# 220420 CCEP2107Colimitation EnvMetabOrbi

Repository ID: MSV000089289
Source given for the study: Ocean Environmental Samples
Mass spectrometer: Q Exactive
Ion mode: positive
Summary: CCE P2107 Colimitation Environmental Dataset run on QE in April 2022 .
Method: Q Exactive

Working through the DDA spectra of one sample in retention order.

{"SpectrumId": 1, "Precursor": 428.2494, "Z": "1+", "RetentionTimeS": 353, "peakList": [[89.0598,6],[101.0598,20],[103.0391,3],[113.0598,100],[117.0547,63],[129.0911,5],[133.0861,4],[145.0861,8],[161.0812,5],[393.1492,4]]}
Likely formula C18H34O10 ([M+NH4]+, ion C18H38NO10+). (p = 0.97).
Peak formulas, by exact mass: 161.0812: C7H13O4+; 145.0861: C7H13O3+; 129.0911: C7H13O2+; 117.0547: C5H9O3+; 113.0598: C6H9O2+; 101.0598: C5H9O2+; 89.0598: C4H9O2+

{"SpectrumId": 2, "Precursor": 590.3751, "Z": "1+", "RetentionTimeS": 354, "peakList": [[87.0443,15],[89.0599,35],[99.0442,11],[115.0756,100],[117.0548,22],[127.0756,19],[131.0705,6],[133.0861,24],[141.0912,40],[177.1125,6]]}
Likely formula C26H52O13 ([M+NH4]+, ion C26H56NO13+). (p = 0.99).
Peak formulas, by exact mass: 177.1125: C8H17O4+; 141.0912: C8H13O2+; 133.0861: C6H13O3+; 131.0705: C6H11O3+; 127.0756: C7H11O2+; 117.0548: C5H9O3+; 115.0756: C6H11O2+; 99.0442: C5H7O2+; 89.0599: C4H9O2+; 87.0443: C4H7O2+

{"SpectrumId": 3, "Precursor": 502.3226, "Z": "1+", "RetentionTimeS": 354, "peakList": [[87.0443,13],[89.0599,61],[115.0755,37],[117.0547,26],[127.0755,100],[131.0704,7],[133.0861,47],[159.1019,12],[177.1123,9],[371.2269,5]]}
Likely formula C22H44O11 ([M+NH4]+, ion C22H48NO11+). (p = 0.96).
Peak formulas, by exact mass: 371.2269: C16H35O9+ (loss of C6H13NO2); 177.1123: C8H17O4+; 159.1019: C8H15O3+; 133.0861: C6H13O3+; 131.0704: C6H11O3+; 127.0755: C7H11O2+; 117.0547: C5H9O3+; 115.0755: C6H11O2+; 89.0599: C4H9O2+; 87.0443: C4H7O2+

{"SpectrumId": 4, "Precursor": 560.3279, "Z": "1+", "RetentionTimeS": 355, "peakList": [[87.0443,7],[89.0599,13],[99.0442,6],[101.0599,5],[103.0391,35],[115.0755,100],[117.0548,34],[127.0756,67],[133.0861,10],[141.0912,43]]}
Likely formula C24H46O13 ([M+NH4]+, ion C24H50NO13+). (p = 0.99).
Peak formulas, by exact mass: 141.0912: C8H13O2+; 133.0861: C6H13O3+; 127.0756: C7H11O2+; 117.0548: C5H9O3+; 115.0755: C6H11O2+; 103.0391: C4H7O3+; 101.0599: C5H9O2+; 99.0442: C5H7O2+; 89.0599: C4H9O2+; 87.0443: C4H7O2+

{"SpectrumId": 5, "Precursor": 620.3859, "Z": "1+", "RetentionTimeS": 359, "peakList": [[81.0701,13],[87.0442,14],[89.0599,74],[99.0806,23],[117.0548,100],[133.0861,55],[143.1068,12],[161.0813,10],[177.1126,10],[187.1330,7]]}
Likely formula C27H54O14 ([M+NH4]+, ion C27H58NO14+). (p = 0.99).
Peak formulas, by exact mass: 187.1330: C10H19O3+; 177.1126: C8H17O4+; 161.0813: C7H13O4+; 143.1068: C8H15O2+; 133.0861: C6H13O3+; 117.0548: C5H9O3+; 99.0806: C6H11O+; 89.0599: C4H9O2+; 87.0442: C4H7O2+; 81.0701: C6H9+
